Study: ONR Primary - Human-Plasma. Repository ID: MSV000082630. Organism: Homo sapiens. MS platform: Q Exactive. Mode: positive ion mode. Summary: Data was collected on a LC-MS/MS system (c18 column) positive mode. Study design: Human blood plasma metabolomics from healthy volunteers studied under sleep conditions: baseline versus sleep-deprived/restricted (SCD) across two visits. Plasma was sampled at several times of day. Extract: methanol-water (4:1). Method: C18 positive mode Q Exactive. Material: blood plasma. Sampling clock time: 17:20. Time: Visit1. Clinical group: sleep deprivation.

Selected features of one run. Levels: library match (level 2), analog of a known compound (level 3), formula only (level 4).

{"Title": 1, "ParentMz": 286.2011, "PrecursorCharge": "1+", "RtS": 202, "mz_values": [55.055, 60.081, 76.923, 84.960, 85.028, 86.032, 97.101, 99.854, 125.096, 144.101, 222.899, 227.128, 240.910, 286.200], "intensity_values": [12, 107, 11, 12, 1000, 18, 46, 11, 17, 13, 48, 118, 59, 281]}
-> Ion formula C15H28NO4+; adduct and structure open.
Peaks:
m/z 60.081 C3H10N+
m/z 85.028 C4H5O2+
m/z 97.101 C7H13+ (loss of C8H15NO4)
m/z 227.128 C12H19O4+ (loss of C3H9N)
m/z 286.200 precursor

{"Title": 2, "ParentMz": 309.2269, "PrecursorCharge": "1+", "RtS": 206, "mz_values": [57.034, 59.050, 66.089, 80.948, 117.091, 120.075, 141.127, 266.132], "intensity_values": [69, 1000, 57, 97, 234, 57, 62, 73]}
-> Ion C15H33O6+, likely [M+H]+ of C15H32O6; structure open.
Peaks:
m/z 57.034 C3H5O+
m/z 59.050 C3H7O+
m/z 117.091 C6H13O2+ (loss of C9H20O4)
m/z 141.127 C9H17O+ (loss of C6H16O5)
Candidates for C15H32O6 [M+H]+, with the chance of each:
0.28 PPG (5), CC(O)COC(C)COC(C)COC(C)COC(C)CO
0.08 CC(O)COCC(C)OC(C)COCC(C)OC(C)CO
0.04 CC(O)COC(C)COCC(C)OCC(C)OCC(C)O
0.03 OCCCOCCCOCCCOCCCOCCCO
0.57 something else

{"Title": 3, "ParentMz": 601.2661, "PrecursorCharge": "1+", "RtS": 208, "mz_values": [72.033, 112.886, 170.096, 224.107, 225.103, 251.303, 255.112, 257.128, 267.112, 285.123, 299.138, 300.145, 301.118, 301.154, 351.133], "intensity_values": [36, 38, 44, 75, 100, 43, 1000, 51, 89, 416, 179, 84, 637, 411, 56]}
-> Ion C33H37N4O7+, likely [M+H]+ of C33H36N4O7; structure open.
Peaks:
m/z 170.096 C12H12N+
m/z 224.107 C15H14NO+
m/z 225.103 C14H13N2O+
m/z 255.112 C15H15N2O2+
m/z 257.128 C15H17N2O2+
m/z 267.112 C16H15N2O2+
m/z 285.123 C16H17N2O3+
m/z 301.118 C16H17N2O4+
m/z 301.154 C17H21N2O3+
m/z 351.133 C20H19N2O4+

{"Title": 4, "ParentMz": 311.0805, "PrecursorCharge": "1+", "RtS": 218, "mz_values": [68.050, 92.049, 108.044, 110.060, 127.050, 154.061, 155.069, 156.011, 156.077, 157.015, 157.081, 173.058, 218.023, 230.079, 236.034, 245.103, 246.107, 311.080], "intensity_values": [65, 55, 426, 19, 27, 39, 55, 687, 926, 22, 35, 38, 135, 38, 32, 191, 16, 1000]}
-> Neutral formula C12H14N4O4S ([M+H]+); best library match Sulfadimethoxine, SMILES COc1cc(NS(=O)(=O)c2ccc(N)cc2)nc(OC)n1. Could also be Sulfadoxine (COc1ncnc(NS(=O)(=O)c2ccc(N)cc2)c1OC).
Peaks:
m/z 92.049 C6H6N+
m/z 108.044 C6H6NO+
m/z 110.060 C6H8NO+
m/z 127.050 C5H7N2O2+ (loss of C7H8N2O2S)
m/z 154.061 C6H8N3O2+ (loss of C6H7NO2S)
m/z 156.011 C6H6NO2S+ (loss of C6H9N3O2)
m/z 156.077 C6H10N3O2+ (loss of C6H5NO2S)
m/z 218.023 C6H8N3O4S+ (loss of C6H7N)
m/z 245.103 C12H13N4O2+ (loss of H2O2S)
m/z 311.080 precursor

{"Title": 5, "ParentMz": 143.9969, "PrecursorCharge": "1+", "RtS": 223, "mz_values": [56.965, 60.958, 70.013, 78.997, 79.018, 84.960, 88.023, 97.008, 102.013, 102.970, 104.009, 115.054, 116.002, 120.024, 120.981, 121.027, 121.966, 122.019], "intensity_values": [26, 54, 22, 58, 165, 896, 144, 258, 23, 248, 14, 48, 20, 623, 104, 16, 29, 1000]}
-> No annotation.

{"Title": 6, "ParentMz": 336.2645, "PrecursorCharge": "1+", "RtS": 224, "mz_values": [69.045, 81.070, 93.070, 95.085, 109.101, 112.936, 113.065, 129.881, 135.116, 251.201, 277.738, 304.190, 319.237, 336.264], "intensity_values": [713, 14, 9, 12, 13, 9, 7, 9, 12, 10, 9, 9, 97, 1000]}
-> Ion C19H34N3O2+, likely [M+H]+ of C19H33N3O2; structure open.
Peaks:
m/z 69.045 C3H5N2+
m/z 319.237 C19H31N2O2+ (loss of NH3)
m/z 336.264 precursor
Candidates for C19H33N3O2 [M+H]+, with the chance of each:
0.12 NC(=O)CCCCCCCCCCCCCCC(=O)n1ccnc1 (in silico)
0.04 11-amino-4-(1H-pyrrol-2-ylamino)pentadec-2-enoic acid, CCCCC(N)CCCCCCC(C=CC(=O)O)Nc1ccc[nH]1
0.84 something else

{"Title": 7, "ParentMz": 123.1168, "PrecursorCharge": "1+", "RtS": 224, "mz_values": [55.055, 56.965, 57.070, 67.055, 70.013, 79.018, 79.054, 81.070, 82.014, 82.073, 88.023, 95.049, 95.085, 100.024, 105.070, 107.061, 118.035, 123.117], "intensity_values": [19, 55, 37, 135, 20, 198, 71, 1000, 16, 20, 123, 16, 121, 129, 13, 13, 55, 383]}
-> Ion formula C9H15+; adduct and structure open.
Peaks:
m/z 67.055 C5H7+ (loss of C4H8)
m/z 79.054 C6H7+ (loss of C3H8)
m/z 81.070 C6H9+ (loss of C3H6)
m/z 95.085 C7H11+ (loss of C2H4)
m/z 123.117 precursor

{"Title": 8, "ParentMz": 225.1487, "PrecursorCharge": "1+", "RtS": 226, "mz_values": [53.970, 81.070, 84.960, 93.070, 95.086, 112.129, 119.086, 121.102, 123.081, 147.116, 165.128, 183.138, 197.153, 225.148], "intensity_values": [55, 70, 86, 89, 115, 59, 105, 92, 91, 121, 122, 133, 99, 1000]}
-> Ion formula C13H21O3+; adduct and structure open.
Peaks:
m/z 81.070 C6H9+ (loss of C7H12O3)
m/z 93.070 C7H9+ (loss of C6H12O3)
m/z 95.086 C7H11+ (loss of C6H10O3)
m/z 119.086 C9H11+ (loss of C4H10O3)
m/z 121.102 C9H13+ (loss of C4H8O3)
m/z 123.081 C8H11O+ (loss of C5H10O2)
m/z 147.116 C11H15+ (loss of C2H6O3)
m/z 165.128 C11H17O+ (loss of C2H4O2)
m/z 183.138 C11H19O2+ (loss of C2H2O)
m/z 197.153 C12H21O2+ (loss of CO)
m/z 225.148 precursor
Candidates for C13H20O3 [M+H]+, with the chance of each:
0.06 CC(=O)OC=CC12OC1(C)CCCC2(C)C
0.04 CC(=O)OCC1OC12C1CCC(C1)C2(C)C
0.04 CCCC1CC(C=COC(C)=O)C=CC1O
0.03 CC(=O)OCCCCCCC=CC=CC=O (in silico)
0.83 something else

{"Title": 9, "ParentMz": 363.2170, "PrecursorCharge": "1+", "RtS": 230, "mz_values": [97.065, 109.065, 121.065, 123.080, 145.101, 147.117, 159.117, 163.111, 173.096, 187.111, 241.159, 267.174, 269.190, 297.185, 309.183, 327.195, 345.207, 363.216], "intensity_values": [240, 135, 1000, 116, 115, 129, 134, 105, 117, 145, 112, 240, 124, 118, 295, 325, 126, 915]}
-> Putatively Hydrocortisone (C21H30O5, [M+H]+): CC12CCC(=O)C=C1CCC1C2C(O)CC2(C)C1CCC2(O)C(=O)CO.
Peaks:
m/z 97.065 C6H9O+
m/z 109.065 C7H9O+
m/z 121.065 C8H9O+
m/z 123.080 C8H11O+
m/z 145.101 C11H13+
m/z 147.117 C11H15+
m/z 159.117 C12H15+
m/z 163.111 C11H15O+
m/z 173.096 C12H13O+ (loss of C9H18O4)
m/z 187.111 C13H15O+ (loss of C8H16O4)
m/z 241.159 C17H21O+ (loss of C4H10O4)
m/z 267.174 C19H23O+ (loss of C2H8O4)
m/z 269.190 C19H25O+ (loss of C2H6O4)
m/z 297.185 C20H25O2+ (loss of CH6O3)
m/z 327.195 C21H27O3+ (loss of 2 H2O)
m/z 345.207 C21H29O4+ (loss of H2O)
m/z 363.216 precursor

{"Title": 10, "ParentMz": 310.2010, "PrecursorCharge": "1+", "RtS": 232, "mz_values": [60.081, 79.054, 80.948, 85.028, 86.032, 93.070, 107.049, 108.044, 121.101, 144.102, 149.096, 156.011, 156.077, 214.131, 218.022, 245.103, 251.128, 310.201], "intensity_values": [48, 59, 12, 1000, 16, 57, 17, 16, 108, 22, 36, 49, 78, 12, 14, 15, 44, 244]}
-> CAR 10:3, C17H27NO4, [M+H]+; acylcarnitine by its class-specific fragments.
Peaks:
m/z 60.081 C3H10N+
m/z 79.054 C6H7+
m/z 85.028 C4H5O2+
m/z 93.070 C7H9+
m/z 121.101 C9H13+ (loss of C8H15NO4)
m/z 251.128 C14H19O4+ (loss of C3H9N)
m/z 310.201 precursor

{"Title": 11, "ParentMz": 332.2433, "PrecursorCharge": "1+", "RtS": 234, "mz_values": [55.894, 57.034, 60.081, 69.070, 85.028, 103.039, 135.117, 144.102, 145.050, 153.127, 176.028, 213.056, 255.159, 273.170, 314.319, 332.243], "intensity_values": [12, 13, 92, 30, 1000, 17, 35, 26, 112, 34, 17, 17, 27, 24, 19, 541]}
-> [M+H]+ of CAR 10:0;O, C17H33NO5 (rule-based lipid annotation).
Peaks:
m/z 60.081 C3H10N+
m/z 85.028 C4H5O2+
m/z 145.050 C6H9O4+ (loss of C11H25NO)
m/z 332.243 precursor

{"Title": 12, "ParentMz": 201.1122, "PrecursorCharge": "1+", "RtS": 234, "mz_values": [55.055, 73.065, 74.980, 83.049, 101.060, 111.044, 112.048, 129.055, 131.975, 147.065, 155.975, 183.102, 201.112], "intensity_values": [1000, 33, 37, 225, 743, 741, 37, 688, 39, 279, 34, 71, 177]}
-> Ion formula C10H17O4+; adduct and structure open.
Peaks:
m/z 55.055 C4H7+ (loss of C6H10O4)
m/z 83.049 C5H7O+ (loss of C5H10O3)
m/z 101.060 C5H9O2+ (loss of C5H8O2)
m/z 111.044 C6H7O2+ (loss of C4H10O2)
m/z 129.055 C6H9O3+ (loss of C4H8O)
m/z 147.065 C6H11O4+ (loss of C4H6)
m/z 183.102 C10H15O3+ (loss of H2O)
m/z 201.112 precursor

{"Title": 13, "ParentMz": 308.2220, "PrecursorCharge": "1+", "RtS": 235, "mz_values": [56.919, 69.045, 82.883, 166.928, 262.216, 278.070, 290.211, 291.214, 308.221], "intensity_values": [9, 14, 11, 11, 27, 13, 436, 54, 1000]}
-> Ion C18H30NO3+, likely [M+H]+ of C18H29NO3; structure open.
Peaks:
m/z 262.216 C17H28NO+ (loss of CH2O2)
m/z 290.211 C18H28NO2+ (loss of H2O)
m/z 308.221 precursor
Candidates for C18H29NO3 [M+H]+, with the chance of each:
0.06 1-hydroxy-12-(5-hydroxy-6-methylpyridin-2-yl)dodecan-6-one, Cc1nc(CCCCCCC(=O)CCCCCO)ccc1O
0.04 12-(4-hydroxyanilino)dodecanoic acid, O=C(O)CCCCCCCCCCCNc1ccc(O)cc1
0.03 O=C(O)CC1(CN2CC3(CCCCC3)CC2=O)CCCCC1
0.87 something else

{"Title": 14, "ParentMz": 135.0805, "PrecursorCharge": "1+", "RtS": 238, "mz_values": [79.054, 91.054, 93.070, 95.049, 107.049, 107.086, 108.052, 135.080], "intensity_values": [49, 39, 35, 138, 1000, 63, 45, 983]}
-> Ion formula C9H11O+; adduct and structure open. Likely class: Phenol ethers.
Peaks:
m/z 79.054 C6H7+ (loss of C3H4O)
m/z 95.049 C6H7O+ (loss of C3H4)
m/z 107.049 C7H7O+ (loss of C2H4)
m/z 107.086 C8H11+ (loss of CO)
m/z 135.080 precursor

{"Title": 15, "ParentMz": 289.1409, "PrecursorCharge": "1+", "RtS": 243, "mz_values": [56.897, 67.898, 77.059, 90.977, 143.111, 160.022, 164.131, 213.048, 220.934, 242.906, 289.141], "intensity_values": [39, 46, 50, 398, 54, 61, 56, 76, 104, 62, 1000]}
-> No confident match or formula.

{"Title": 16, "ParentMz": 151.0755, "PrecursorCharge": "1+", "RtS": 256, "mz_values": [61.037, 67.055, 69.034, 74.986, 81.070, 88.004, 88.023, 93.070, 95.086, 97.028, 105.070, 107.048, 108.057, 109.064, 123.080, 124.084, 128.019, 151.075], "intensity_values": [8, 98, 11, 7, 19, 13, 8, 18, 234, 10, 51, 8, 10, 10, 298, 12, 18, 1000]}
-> Ion formula C9H11O2+; adduct and structure open.
Peaks:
m/z 67.055 C5H7+ (loss of C4H4O2)
m/z 81.070 C6H9+ (loss of C3H2O2)
m/z 93.070 C7H9+ (loss of C2H2O2)
m/z 95.086 C7H11+ (loss of C2O2)
m/z 105.070 C8H9+ (loss of CH2O2)
m/z 123.080 C8H11O+ (loss of CO)
m/z 151.075 precursor

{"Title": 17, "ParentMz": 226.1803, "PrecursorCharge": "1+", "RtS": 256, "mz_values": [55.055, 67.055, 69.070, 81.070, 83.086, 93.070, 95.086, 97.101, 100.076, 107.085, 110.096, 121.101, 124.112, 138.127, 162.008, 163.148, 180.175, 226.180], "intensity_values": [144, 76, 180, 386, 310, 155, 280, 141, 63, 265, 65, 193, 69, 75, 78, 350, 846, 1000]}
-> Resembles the [M+H-H2O]+ spectrum of FA 13:1;O2 (m/z 227.1642); the precursor differs by +HN -O. (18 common, 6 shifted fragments) Ion formula C13H24NO2+. Likely change: O replaced by NH (such as acid to amide). The formula is firmer than the structure.
Peaks:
m/z 55.055 C4H7+ (loss of C9H17NO2)
m/z 67.055 C5H7+ (loss of C8H17NO2)
m/z 69.070 C5H9+ (loss of C8H15NO2)
m/z 81.070 C6H9+ (loss of C7H15NO2)
m/z 83.086 C6H11+ (loss of C7H13NO2)
m/z 93.070 C7H9+ (loss of C6H15NO2)
m/z 95.086 C7H11+ (loss of C6H13NO2)
m/z 97.101 C7H13+ (loss of C6H11NO2)
m/z 100.076 C5H10NO+ (loss of C8H14O)
m/z 107.085 C8H11+ (loss of C5H13NO2)
m/z 110.096 C7H12N+ (loss of C6H12O2)
m/z 121.101 C9H13+ (loss of C4H11NO2)
m/z 124.112 C8H14N+ (loss of C5H10O2)
m/z 138.127 C9H16N+ (loss of C4H8O2)
m/z 163.148 C12H19+ (loss of CH5NO2)
m/z 180.175 C12H22N+ (loss of CH2O2)
m/z 226.180 precursor

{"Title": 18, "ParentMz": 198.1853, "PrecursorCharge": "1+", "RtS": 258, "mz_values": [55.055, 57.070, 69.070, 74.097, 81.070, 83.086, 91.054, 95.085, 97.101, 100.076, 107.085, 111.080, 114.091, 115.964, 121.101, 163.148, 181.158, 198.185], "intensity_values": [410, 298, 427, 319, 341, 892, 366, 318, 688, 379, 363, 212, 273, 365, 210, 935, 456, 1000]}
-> Ion formula C12H24NO+; adduct and structure open.
Peaks:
m/z 55.055 C4H7+ (loss of C8H17NO)
m/z 57.070 C4H9+ (loss of C8H15NO)
m/z 69.070 C5H9+ (loss of C7H15NO)
m/z 74.097 C4H12N+ (loss of C8H12O)
m/z 81.070 C6H9+ (loss of C6H15NO)
m/z 83.086 C6H11+ (loss of C6H13NO)
m/z 91.054 C7H7+ (loss of C5H17NO)
m/z 95.085 C7H11+ (loss of C5H13NO)
m/z 97.101 C7H13+ (loss of C5H11NO)
m/z 100.076 C5H10NO+ (loss of C7H14)
m/z 107.085 C8H11+ (loss of C4H13NO)
m/z 111.080 C7H11O+ (loss of C5H13N)
m/z 114.091 C6H12NO+ (loss of C6H12)
m/z 121.101 C9H13+ (loss of C3H11NO)
m/z 163.148 C12H19+ (loss of H2O + NH3)
m/z 181.158 C12H21O+ (loss of NH3)
m/z 198.185 precursor

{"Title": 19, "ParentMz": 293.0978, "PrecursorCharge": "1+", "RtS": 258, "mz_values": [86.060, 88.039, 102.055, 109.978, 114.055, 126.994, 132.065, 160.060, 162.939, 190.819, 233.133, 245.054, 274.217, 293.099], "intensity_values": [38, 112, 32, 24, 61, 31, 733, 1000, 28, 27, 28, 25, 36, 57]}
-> Putatively EDTA (C10H16N2O8, [M+H]+): O=C(O)CN(CCN(CC(=O)O)CC(=O)O)CC(=O)O.
Peaks:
m/z 86.060 C4H8NO+
m/z 88.039 C3H6NO2+
m/z 102.055 C4H8NO2+ (loss of C6H9NO6)
m/z 114.055 C5H8NO2+ (loss of C5H9NO6)
m/z 132.065 C5H10NO3+ (loss of C5H7NO5)
m/z 160.060 C6H10NO4+ from *CCN(CC(=O)O)CC(=O)O
m/z 293.099 precursor

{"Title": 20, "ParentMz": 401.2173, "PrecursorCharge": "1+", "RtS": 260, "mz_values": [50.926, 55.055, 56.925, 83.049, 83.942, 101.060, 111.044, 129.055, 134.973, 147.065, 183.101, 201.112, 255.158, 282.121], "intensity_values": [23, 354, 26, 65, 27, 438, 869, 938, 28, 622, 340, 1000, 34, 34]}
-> Ion formula C20H33O8+; adduct and structure open.
Peaks:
m/z 55.055 C4H7+
m/z 83.049 C5H7O+
m/z 101.060 C5H9O2+
m/z 111.044 C6H7O2+
m/z 129.055 C6H9O3+
m/z 147.065 C6H11O4+
m/z 183.101 C10H15O3+
m/z 201.112 C10H17O4+

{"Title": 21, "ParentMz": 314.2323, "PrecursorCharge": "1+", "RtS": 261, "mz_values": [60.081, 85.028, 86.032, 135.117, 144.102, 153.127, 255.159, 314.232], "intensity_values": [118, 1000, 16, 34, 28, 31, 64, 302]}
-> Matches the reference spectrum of CAR 10:1: C17H32NO4, ion [M]+.
Peaks:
m/z 60.081 C3H10N+
m/z 85.028 C4H5O2+
m/z 135.117 C10H15+ (loss of C7H17NO4)
m/z 153.127 C10H17O+ (loss of C7H15NO3)
m/z 255.159 C14H23O4+ (loss of C3H9N)
m/z 314.232 precursor

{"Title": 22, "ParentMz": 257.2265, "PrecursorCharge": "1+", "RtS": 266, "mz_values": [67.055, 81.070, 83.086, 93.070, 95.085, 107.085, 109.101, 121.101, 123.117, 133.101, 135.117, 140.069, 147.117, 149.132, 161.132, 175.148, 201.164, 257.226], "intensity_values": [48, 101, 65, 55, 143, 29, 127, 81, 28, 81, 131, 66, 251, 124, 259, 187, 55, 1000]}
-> Ion formula C19H29+; adduct and structure open.
Peaks:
m/z 67.055 C5H7+ (loss of C14H22)
m/z 81.070 C6H9+ (loss of C13H20)
m/z 83.086 C6H11+ (loss of C13H18)
m/z 93.070 C7H9+ (loss of C12H20)
m/z 95.085 C7H11+ (loss of C12H18)
m/z 107.085 C8H11+ (loss of C11H18)
m/z 109.101 C8H13+ (loss of C11H16)
m/z 121.101 C9H13+ (loss of C10H16)
m/z 123.117 C9H15+ (loss of C10H14)
m/z 133.101 C10H13+ (loss of C9H16)
m/z 135.117 C10H15+ (loss of C9H14)
m/z 147.117 C11H15+ (loss of C8H14)
m/z 149.132 C11H17+ (loss of C8H12)
m/z 161.132 C12H17+ (loss of C7H12)
m/z 175.148 C13H19+ (loss of C6H10)
m/z 201.164 C15H21+ (loss of C4H8)
m/z 257.226 precursor
Candidates, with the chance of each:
0.17 Androstane-3,17-diol, CC12CCC3C(CCC4CC(O)CCC43C)C1CCC2O as [M+H-2H2O]+
0.09 CC12CCCC1C1CC=C3CC(O)CCC3(C)C1CC2 as [M+H-H2O]+
0.09 CC12CCCC=C1CCC1C2CCC2(C)C(O)CCC12 as [M+H-H2O]+
0.65 something else

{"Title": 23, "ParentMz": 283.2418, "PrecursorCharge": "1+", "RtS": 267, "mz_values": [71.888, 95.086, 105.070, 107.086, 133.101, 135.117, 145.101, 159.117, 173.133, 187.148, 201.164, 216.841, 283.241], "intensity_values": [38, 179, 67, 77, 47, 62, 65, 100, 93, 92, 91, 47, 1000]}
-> Ion formula C21H31+; adduct and structure open.
Peaks:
m/z 95.086 C7H11+ (loss of C14H20)
m/z 105.070 C8H9+ (loss of C13H22)
m/z 107.086 C8H11+ (loss of C13H20)
m/z 133.101 C10H13+ (loss of C11H18)
m/z 135.117 C10H15+ (loss of C11H16)
m/z 145.101 C11H13+ (loss of C10H18)
m/z 159.117 C12H15+ (loss of C9H16)
m/z 173.133 C13H17+ (loss of C8H14)
m/z 187.148 C14H19+ (loss of C7H12)
m/z 201.164 C15H21+ (loss of C6H10)
m/z 283.241 precursor

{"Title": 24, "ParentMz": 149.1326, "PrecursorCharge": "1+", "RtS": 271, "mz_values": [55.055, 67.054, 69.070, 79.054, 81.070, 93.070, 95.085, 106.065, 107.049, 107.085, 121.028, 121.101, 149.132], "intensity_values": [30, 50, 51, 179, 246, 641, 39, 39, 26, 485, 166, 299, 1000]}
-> Ion formula C11H17+; adduct and structure open.
Peaks:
m/z 55.055 C4H7+ (loss of C7H10)
m/z 67.054 C5H7+ (loss of C6H10)
m/z 69.070 C5H9+ (loss of C6H8)
m/z 79.054 C6H7+ (loss of C5H10)
m/z 81.070 C6H9+ (loss of C5H8)
m/z 93.070 C7H9+ (loss of C4H8)
m/z 95.085 C7H11+ (loss of C4H6)
m/z 107.085 C8H11+ (loss of C3H6)
m/z 121.101 C9H13+ (loss of C2H4)
m/z 149.132 precursor

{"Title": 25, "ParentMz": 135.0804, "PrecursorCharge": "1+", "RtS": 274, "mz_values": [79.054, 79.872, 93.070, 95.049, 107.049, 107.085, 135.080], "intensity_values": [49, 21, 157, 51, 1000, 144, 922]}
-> Ion formula C9H11O+; adduct and structure open. Likely class: Phenol ethers.
Peaks:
m/z 79.054 C6H7+ (loss of C3H4O)
m/z 93.070 C7H9+ (loss of C2H2O)
m/z 95.049 C6H7O+ (loss of C3H4)
m/z 107.049 C7H7O+ (loss of C2H4)
m/z 107.085 C8H11+ (loss of CO)
m/z 135.080 precursor

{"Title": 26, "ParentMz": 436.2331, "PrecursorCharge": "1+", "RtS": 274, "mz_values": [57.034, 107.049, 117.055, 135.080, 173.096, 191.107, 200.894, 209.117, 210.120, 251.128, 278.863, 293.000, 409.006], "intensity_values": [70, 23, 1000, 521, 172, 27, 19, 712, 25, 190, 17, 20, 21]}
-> Ion C23H34NO7+, likely [M+NH4]+ of C23H30O7; structure open. Likely class: Benzene and substituted derivatives.
Peaks:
m/z 57.034 C3H5O+
m/z 117.055 C5H9O3+
m/z 135.080 C9H11O+
m/z 173.096 C12H13O+
m/z 209.117 C12H17O3+
m/z 251.128 C14H19O4+ (loss of C9H15NO3)
Candidates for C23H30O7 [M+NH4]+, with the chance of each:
0.20 CC(=O)OCC(O)COc1ccc(C(C)(C)c2ccc(OCC(O)CO)cc2)cc1 (in silico)
0.04 CC(=O)OC(CO)COc1ccc(C(C)(C)c2ccc(OCC(O)CO)cc2)cc1 (in silico)
0.76 something else

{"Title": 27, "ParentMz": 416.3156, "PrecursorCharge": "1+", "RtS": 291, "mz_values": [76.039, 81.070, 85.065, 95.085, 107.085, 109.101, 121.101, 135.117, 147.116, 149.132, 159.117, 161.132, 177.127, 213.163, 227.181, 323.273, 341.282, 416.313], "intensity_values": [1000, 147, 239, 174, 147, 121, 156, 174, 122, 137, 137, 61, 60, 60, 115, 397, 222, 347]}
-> Ion formula C26H42NO3+; adduct and structure open.
Peaks:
m/z 76.039 C2H6NO2+
m/z 81.070 C6H9+
m/z 85.065 C5H9O+
m/z 95.085 C7H11+
m/z 107.085 C8H11+
m/z 109.101 C8H13+
m/z 121.101 C9H13+
m/z 135.117 C10H15+
m/z 147.116 C11H15+
m/z 149.132 C11H17+
m/z 159.117 C12H15+
m/z 161.132 C12H17+
m/z 177.127 C12H17O+
m/z 213.163 C16H21+
m/z 323.273 C24H35+ (loss of C2H7NO3)
m/z 416.313 precursor

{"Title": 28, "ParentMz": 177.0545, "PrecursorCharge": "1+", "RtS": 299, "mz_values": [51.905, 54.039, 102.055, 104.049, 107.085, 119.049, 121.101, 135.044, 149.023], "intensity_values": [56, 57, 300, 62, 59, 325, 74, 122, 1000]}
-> Ion formula C10H9O3+; adduct and structure open.
Peaks:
m/z 119.049 C8H7O+ (loss of C2H2O2)
m/z 135.044 C8H7O2+ (loss of C2H2O)
m/z 149.023 C8H5O3+ (loss of C2H4)
Candidates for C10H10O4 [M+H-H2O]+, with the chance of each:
0.29 Monoethyl phthalate, CCOC(=O)c1ccccc1C(=O)O
0.71 something else

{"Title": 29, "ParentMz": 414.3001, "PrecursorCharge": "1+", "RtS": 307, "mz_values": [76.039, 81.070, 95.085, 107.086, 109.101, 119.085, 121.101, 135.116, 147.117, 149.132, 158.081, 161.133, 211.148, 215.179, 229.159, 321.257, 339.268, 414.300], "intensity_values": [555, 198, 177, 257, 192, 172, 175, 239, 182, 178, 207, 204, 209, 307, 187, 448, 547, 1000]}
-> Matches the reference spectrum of Glycoursodeoxycholic acid. Formula C26H43NO5, ion [M+H-2H2O]+, structure CC(CCC(=O)NCC(=O)O)C1CCC2C3C(O)CC4CC(O)CCC4(C)C3CCC12C. Ambiguous: glycodeoxycholic acid (CC(CCC(=O)NCC(=O)O)C1CCC2C3CCC4CC(O)CCC4(C)C3CC(O)C12C) fits too.
Peaks:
m/z 76.039 C2H6NO2+
m/z 81.070 C6H9+
m/z 95.085 C7H11+
m/z 107.086 C8H11+
m/z 109.101 C8H13+
m/z 119.085 C9H11+
m/z 121.101 C9H13+
m/z 135.116 C10H15+
m/z 147.117 C11H15+
m/z 149.132 C11H17+
m/z 158.081 C7H12NO3+
m/z 161.133 C12H17+
m/z 211.148 C16H19+
m/z 215.179 C16H23+ (loss of C10H17NO3)
m/z 229.159 C16H21O+ (loss of C10H19NO2)
m/z 321.257 C24H33+ (loss of C2H7NO3)
m/z 339.268 C24H35O+ (loss of C2H5NO2)
m/z 414.300 precursor
